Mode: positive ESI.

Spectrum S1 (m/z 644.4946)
+ (<10%) | 69.071	73.065 [C4H9O+]	87.045 [C4H7O2+]	90.063	99.117	107.086	117.091 [C6H13O2+]	177.112 [C8H17O4+]
++ (10-30%) | 71.086 [C5H11+]	85.102 [C6H13+]
+++ (30-70%) | 57.071 [C4H9+]	74.097	133.086
++++ (>70%) | 89.060 [C4H9O2+]
Interpretation: Composition C32H70NO11+; not identified further. Class: Organooxygen compounds. Elutes at 572 s.

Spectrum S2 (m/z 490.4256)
+ (<10%) | 75.100
++ (10-30%) | 57.071 [C4H9+]
++++ (>70%) | 74.097
Interpretation: Composition C31H56NO3+; not identified further. Elutes at 577 s.

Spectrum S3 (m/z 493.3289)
+ (<10%) | 69.070 [C5H9+]	71.086 [C5H11+]	73.065 [C4H9O+]	85.102 [C6H13+]	93.070 [C7H9+]	95.086 [C7H11+]	107.086 [C8H11+]	109.101 [C8H13+]	133.086	135.117 [C10H15+]
++ (10-30%) | 57.071 [C4H9+]	74.097	89.060
++++ (>70%) | 493.330 [precursor]
Interpretation: C30H46NaO4+; most likely C30H46O4 as [M+Na]+. No structure assigned. Elutes at 577 s.

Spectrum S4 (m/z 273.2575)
+++ (30-70%) | 69.071 [C5H9+]	81.070 [C6H9+]	107.086 [C8H11+]	121.101	123.117 [C9H15+]	135.117 [C10H15+]	137.133 [C10H17+]	177.164 [C13H21+ (loss of C7H12)]	217.195 [C16H25+ (loss of C4H8)]
++++ (>70%) | 95.086 [C7H11+]	109.101 [C8H13+]	149.132 [C11H17+]	163.148 [C12H19+]	273.257 [precursor]
Interpretation: Composition C20H33+; not identified further. Elutes at 577 s.

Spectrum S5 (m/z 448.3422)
++ (10-30%) | 81.070 [C6H9+]	93.070 [C7H9+]	119.086 [C9H11+]	121.101	133.086	149.096 [C10H13O+]
+++ (30-70%) | 57.071 [C4H9+]	71.086 [C5H11+]	95.086 [C7H11+]	107.086 [C8H11+]	109.102 [C8H13+]	133.101
++++ (>70%) | 74.097	89.060
Interpretation: Composition C27H46NO4+; not identified further. Elutes at 579 s.

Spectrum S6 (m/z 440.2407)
++ (10-30%) | 225.164 [C17H21+]
+++ (30-70%) | 60.045 [C2H6NO+]	69.070 [C5H9+]	81.071 [C6H9+]	95.086 [C7H11+]	107.086 [C8H11+]	109.102 [C8H13+]	121.101	133.101	159.117 [C12H15+]	185.132 [C14H17+]	381.204 [C22H30NaO4+ (loss of C2H5NO)]
++++ (>70%) | 74.097 [C4H12N+]	173.133 [C13H17+]
Interpretation: Composition C24H35NNaO5+; not identified further. This ion alone may not settle the call. Elutes at 581 s.

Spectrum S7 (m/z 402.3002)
+ (<10%) | 69.070 [C5H9+]	71.086 [C5H11+]	81.070 [C6H9+]	83.086 [C6H11+]	93.070 [C7H9+]	107.086 [C8H11+]	121.101	133.101	147.117 [C11H15+]	340.357
++ (10-30%) | 57.071 [C4H9+]	95.086 [C7H11+]	109.101 [C8H13+]
++++ (>70%) | 74.097
Interpretation: Composition C25H40NO3+; not identified further. Elutes at 581 s.

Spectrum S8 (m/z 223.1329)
++ (10-30%) | 67.055 [C5H7+]	90.977	125.060 [C7H9O2+ (loss of C6H10O)]	131.086 [C10H11+ (loss of C3H8O3)]	150.100	155.070 [C8H11O3+ (loss of C5H8)]	167.107 [C10H15O2+ (loss of C3H4O)]
+++ (30-70%) | 57.034 [C3H5O+]	79.055 [C6H7+]	111.044 [C6H7O2+]	121.101
++++ (>70%) | 93.070 [C7H9+]	149.096 [C10H13O+ (loss of C3H6O2)]	223.132 [precursor]
Interpretation: Composition C13H19O3+; not identified further. Elutes at 582 s.

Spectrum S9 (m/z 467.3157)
++ (10-30%) | 81.070 [C6H9+]	119.086 [C9H11+]	147.117 [C11H15+]	161.132 [C12H17+]	467.317 [precursor]
+++ (30-70%) | 74.097	95.086 [C7H11+]	107.086 [C8H11+]	109.101 [C8H13+]	121.101	133.086	133.101	135.117 [C10H15+]
++++ (>70%) | 89.060
Interpretation: Composition C30H43O4+; not identified further. Elutes at 582 s.

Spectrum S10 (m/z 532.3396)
+ (<10%) | 57.071 [C4H9+]	81.071 [C6H9+]	93.070 [C7H9+]	95.086 [C7H11+]	107.086 [C8H11+]	109.101 [C8H13+]	135.116 [C10H15+]	321.183 [C20H26NaO2+]	381.223	494.335
++ (10-30%) | 82.027 [C2H5NNaO+]	380.219 [C22H31NNaO3+]
+++ (30-70%) | 74.097 [C4H12N+]
++++ (>70%) | 532.339 [precursor]
Interpretation: Composition C32H47NNaO4+; not identified further. This ion alone may not settle the call. Elutes at 584 s.

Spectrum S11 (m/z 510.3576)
+ (<10%) | 81.070 [C6H9+]	95.086 [C7H11+]	107.086 [C8H11+]	109.101 [C8H13+]	133.102	135.117 [C10H15+]	211.148 [C16H19+]	216.879	299.201 [C20H27O2+]
++ (10-30%) | 57.071 [C4H9+]	89.060	133.086	253.195 [C19H25+]
++++ (>70%) | 74.097
Interpretation: Composition C32H48NO4+; not identified further. Elutes at 585 s.

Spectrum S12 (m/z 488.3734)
+ (<10%) | 147.117 [C11H15+]	159.117 [C12H15+]
++ (10-30%) | 57.071 [C4H9+]	81.071 [C6H9+]	95.086 [C7H11+]	107.086 [C8H11+]	109.102 [C8H13+]	119.086 [C9H11+]	121.101	133.101	135.117 [C10H15+]	173.132 [C13H17+]	456.258
++++ (>70%) | 74.097
Interpretation: Composition C30H50NO4+; not identified further. Elutes at 588 s.

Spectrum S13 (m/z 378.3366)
+ (<10%) | 69.071 [C5H9+]	75.100	81.070 [C6H9+]	95.086 [C7H11+]	105.070 [C8H9+]	107.086 [C8H11+]	109.102 [C8H13+]	121.101	133.101	195.121	217.920
++ (10-30%) | 57.071 [C4H9+]	89.060
++++ (>70%) | 74.097
Interpretation: Composition C24H44NO2+; not identified further. Elutes at 588 s.

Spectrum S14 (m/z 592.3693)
+ (<10%) | 74.097	105.091 [C5H13O2+]	201.148 [C11H21O3+]	215.128 [C11H19O4+]	229.143 [C12H21O4+]	247.154 [C12H23O5+]
++ (10-30%) | 73.065 [C4H9O+]	119.070 [C5H11O3+]	133.086	159.138 [C9H19O2+]	173.154 [C10H21O2+]	219.159 [C11H23O4+]
+++ (30-70%) | 69.071 [C5H9+]
++++ (>70%) | 87.081 [C5H11O+]
Interpretation: C29H54NO11+; most likely C29H50O11 as [M+NH4]+. No structure assigned. Class: Peptidomimetics. Elutes at 592 s.

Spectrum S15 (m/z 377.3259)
+ (<10%) | 57.071 [C4H9+]	74.097	81.071 [C6H9+]	90.063	107.071 [C4H11O3+]	151.096 [C6H15O4+]	197.133	218.941	265.195
++ (10-30%) | 181.101	195.123 [C8H19O5+]	223.148
+++ (30-70%) | 133.086
++++ (>70%) | 89.060
Interpretation: C21H45O5+; most likely C21H44O5 as [M+H]+. No structure assigned. Class: Organooxygen compounds. Elutes at 595 s.
Chance of each structure for C21H44O5 [M+H]+: 0.51 2-[2-[2-(2-tridecoxyethoxy)ethoxy]ethoxy]ethanol, CCCCCCCCCCCCCOCCOCCOCCOCCO; 0.49 none of these

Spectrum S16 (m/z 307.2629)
+ (<10%) | 69.070 [C5H9+]	81.070 [C6H9+]	90.977	107.086 [C8H11+]	111.081 [C7H11O+]	121.101	123.117	149.133 [C11H17+]	289.216
++ (10-30%) | 95.086 [C7H11+]	109.101 [C8H13+]	135.117 [C10H15+]	192.183
++++ (>70%) | 191.179 [C14H23+]
Interpretation: Composition C20H35O2+; not identified further. Elutes at 606 s.

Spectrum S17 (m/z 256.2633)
+ (<10%) | 69.071 [C5H9+]	71.086 [C5H11+]	74.061 [C3H8NO+]	81.071 [C6H9+]	83.086 [C6H11+]	95.086 [C7H11+]	102.092 [C5H12NO+]	109.102 [C8H13+]	116.107 [C6H14NO+]	133.101	173.132
++ (10-30%) | 57.071 [C4H9+]	88.076 [C4H10NO+]
++++ (>70%) | 256.263 [precursor]
Interpretation: Composition C16H34NO+; not identified further. Class: Fatty Acyls. Possibly formed in the source. Elutes at 607 s.

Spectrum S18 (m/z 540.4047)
+ (<10%) | 57.071 [C4H9+]	75.100	107.086 [C8H11+]	133.086	133.101	177.112	470.335
++ (10-30%) | 89.060	469.331 [C30H45O4+ (loss of C4H9N)]
++++ (>70%) | 74.097 [C4H12N+]
Interpretation: Composition C34H54NO4+; not identified further. Elutes at 607 s.

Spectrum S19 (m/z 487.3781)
++ (10-30%) | 57.071 [C4H9+]	81.070 [C6H9+]	95.086 [C7H11+]	104.071	105.070 [C8H9+]	107.086 [C8H11+]	109.102 [C8H13+]	121.101	135.117 [C10H15+]	173.132 [C13H17+]	191.179 [C14H23+]	251.179 [C19H23+]
++++ (>70%) | 74.097	133.101
Interpretation: Composition C31H51O4+; not identified further. Elutes at 609 s.

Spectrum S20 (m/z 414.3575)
+ (<10%) | 81.070 [C6H9+]	85.102 [C6H13+]	105.074	125.133	293.285
++ (10-30%) | 55.055 [C4H7+]	57.071 [C4H9+]	69.071 [C5H9+]	71.086 [C5H11+]	83.086 [C6H11+]	97.102 [C7H13+]	102.055 [C4H8NO2+]	111.117 [C8H15+]
++++ (>70%) | 104.071 [C4H10NO2+]
Interpretation: Composition C24H48NO4+; not identified further. Class: Carboxylic acids and derivatives. Elutes at 611 s.

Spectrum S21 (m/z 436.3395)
++ (10-30%) | 123.117 [C9H15+]	137.132 [C10H17+]	149.132 [C11H17+]	163.148 [C12H19+]
+++ (30-70%) | 81.070 [C6H9+]	95.086 [C7H11+]	107.086 [C8H11+]	109.102 [C8H13+]	119.086 [C9H11+]	121.101	133.101	135.117 [C10H15+]	161.132 [C12H17+]
++++ (>70%) | 436.339 [precursor]
Interpretation: Composition C24H47NNaO4+; not identified further. This ion alone may not settle the call. Elutes at 611 s.

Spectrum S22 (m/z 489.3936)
++ (10-30%) | 119.086 [C9H11+]
+++ (30-70%) | 74.097	81.070 [C6H9+]	95.086 [C7H11+]	107.086 [C8H11+]	109.102 [C8H13+]	121.101	123.117 [C9H15+]	133.101	149.133 [C11H17+]	161.133 [C12H17+]	163.148 [C12H19+]	229.195 [C17H25+]
++++ (>70%) | 135.117 [C10H15+]
Interpretation: Composition C31H53O4+; not identified further. Class: Prenol lipids. Elutes at 612 s.

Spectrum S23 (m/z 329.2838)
++ (10-30%) | 69.071 [C5H9+]	107.086 [C8H11+]	121.101	135.117 [C10H15+]	147.117 [C11H15+]	177.164 [C13H21+]	191.179 [C14H23+]
+++ (30-70%) | 81.070 [C6H9+]	95.086 [C7H11+]	109.101 [C8H13+]	123.117 [C9H15+]	163.148 [C12H19+]
++++ (>70%) | 149.132 [C11H17+]	273.257 [C20H33+ (loss of C3H4O)]
Interpretation: Tentative composition C23H37O+. Elutes at 614 s.

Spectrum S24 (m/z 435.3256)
+++ (30-70%) | 81.070 [C6H9+]	93.070 [C7H9+]	107.086 [C8H11+]	109.101 [C8H13+]	119.086 [C9H11+]	121.101	123.117 [C9H15+]	135.117 [C10H15+]	147.117 [C11H15+]	159.117 [C12H15+]	213.127 [C15H17O+]
++++ (>70%) | 95.086 [C7H11+]	133.101	187.112 [C13H15O+]
Interpretation: Composition C30H43O2+; not identified further. Possibly formed in the source. Elutes at 615 s.

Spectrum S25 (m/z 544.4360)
+ (<10%) | 75.100	81.070	95.086 [C7H11+]	107.086	109.101 [C8H13+]	123.117 [C9H15+]	133.101	135.117 [C10H15+]	253.195 [C19H25+]	437.341	453.336
++ (10-30%) | 57.071 [C4H9+]	121.101
++++ (>70%) | 74.097
Interpretation: Composition C34H58NO4+; not identified further. Elutes at 615 s.

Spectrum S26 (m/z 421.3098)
+ (<10%) | 71.050	81.070	139.112	199.112 [C14H15O+]	213.127	227.143	270.193	421.311 [precursor]
++ (10-30%) | 153.127 [C10H17O+]	188.115	269.190 [C19H25O+]
++++ (>70%) | 187.112 [C13H15O+]
Interpretation: Composition C29H41O2+; not identified further. Class: Prenol lipids. Elutes at 616 s.

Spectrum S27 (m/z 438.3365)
++ (10-30%) | 81.070 [C6H9+]	95.086 [C7H11+]	107.086 [C8H11+]	109.101 [C8H13+]	121.101	133.101	135.117 [C10H15+]	153.127 [C10H17O+]	189.164 [C14H21+]	191.179 [C14H23+]	269.190 [C19H25O+]	421.309
+++ (30-70%) | 119.086 [C9H11+]
++++ (>70%) | 187.112 [C13H15O+]
Interpretation: Composition C29H44NO2+; not identified further. Elutes at 616 s.

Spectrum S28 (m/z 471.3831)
++ (10-30%) | 74.097	81.070 [C6H9+]	107.086 [C8H11+]	133.101	137.133 [C10H17+]	149.132 [C11H17+]	163.148 [C12H19+]
+++ (30-70%) | 95.086 [C7H11+]	121.101	123.117 [C9H15+]	135.117 [C10H15+]	454.376
++++ (>70%) | 109.102 [C8H13+]	453.373 [C31H49O2+ (loss of H2O)]
Interpretation: Composition C31H51O3+; not identified further. Elutes at 617 s.

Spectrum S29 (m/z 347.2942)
++ (10-30%) | 69.071 [C5H9+]	81.070 [C6H9+]	107.086 [C8H11+]	109.102 [C8H13+]	121.101	133.101	135.117 [C10H15+]	137.133 [C10H17+]	147.117 [C11H15+]	149.133 [C11H17+]	175.148 [C13H19+]	192.183
+++ (30-70%) | 95.086 [C7H11+]
++++ (>70%) | 191.179 [C14H23+]
Interpretation: Composition C23H39O2+; not identified further. Elutes at 618 s.

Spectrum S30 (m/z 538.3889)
+ (<10%) | 75.100	81.070	95.086 [C7H11+]	107.086	109.102 [C8H13+]	121.101	123.117	133.102	135.117	173.133	187.112	191.180
++ (10-30%) | 57.071 [C4H9+]
++++ (>70%) | 74.097
Interpretation: Composition C34H52NO4+; not identified further. Elutes at 618 s.

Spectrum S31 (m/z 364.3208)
+++ (30-70%) | 57.071 [C4H9+]	69.071 [C5H9+]	81.070 [C6H9+]	107.086 [C8H11+]	109.101 [C8H13+]	119.086 [C9H11+]	121.101	123.117 [C9H15+]	133.101	135.117 [C10H15+]	147.117 [C11H15+]	149.132 [C11H17+]
++++ (>70%) | 95.086 [C7H11+]	191.179 [C14H23+]
Interpretation: Composition C23H42NO2+; not identified further. Elutes at 618 s.

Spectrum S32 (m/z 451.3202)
++ (10-30%) | 81.070 [C6H9+]	95.086 [C7H11+]	107.086 [C8H11+]	109.101 [C8H13+]	133.101	155.085 [C12H11+]	159.117 [C12H15+]	173.132 [C13H17+]	197.132 [C15H17+]	254.198	299.200 [C20H27O2+]
+++ (30-70%) | 211.148 [C16H19+]	451.321 [precursor]
++++ (>70%) | 253.195 [C19H25+]
Interpretation: Composition C30H43O3+; not identified further. Elutes at 618 s.

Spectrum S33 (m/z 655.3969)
+ (<10%) | 57.071	109.102	173.132	191.179	340.196	341.209 [C20H30NaO3+]	355.188 [C20H28NaO4+]	357.204 [C20H30NaO4+]	543.387
++ (10-30%) | 74.097	338.180	339.192	655.395 [precursor]
++++ (>70%) | 337.177 [C20H26NaO3+]
Interpretation: C40H56NaO6+; most likely C40H56O6 as [M+Na]+. No structure assigned. Elutes at 619 s.
Chance of each structure for C40H56O6 [M+Na]+: 0.14 Persianone, CC1=C(CCc2ccoc2)C2(C)CCCC(C)(C)C2C(=O)C1OC1C(=O)C2C(C)(C)CCCC2(C)C(O)(CCc2ccoc2)C1C; 0.13 CC(C)c1cc2c(c3c1OC1C4=C(CC5(O)CCCC(C)(C)C5CC4)C(=O)C(=O)C1(C(C)C)O3)CC1(O)CCCC(C)(C)C1CC2; 0.06 CC(C)c1cc2c(c3c1OC1(C(C)C)C(=O)C(=O)C4=C(CCC5C(C)(C)CCCC5(O)C4)C1O3)CC1(O)CCCC(C)(C)C1CC2; 0.03 C=C1CCC2C(C)(C)C=CCC2(C)C1CC=C1C(=O)OC(OC(=O)CC(C=O)=CCC2C(=C)CCC3C(C)(C)CCCC23C)C1O (in silico); 0.64 none of these

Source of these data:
Source given for the study: environmental samples
Instrument: Q Exactive HF
Preparation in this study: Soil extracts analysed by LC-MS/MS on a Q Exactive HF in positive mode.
Run details: setting: forest; method: positive mode LC-MS/MS, Q Exactive HF; material: forest soil
Data set: Tuebingen Forest Soil Meta-Metabolome
Keywords: Soil, Meta-Metabolome
Accession: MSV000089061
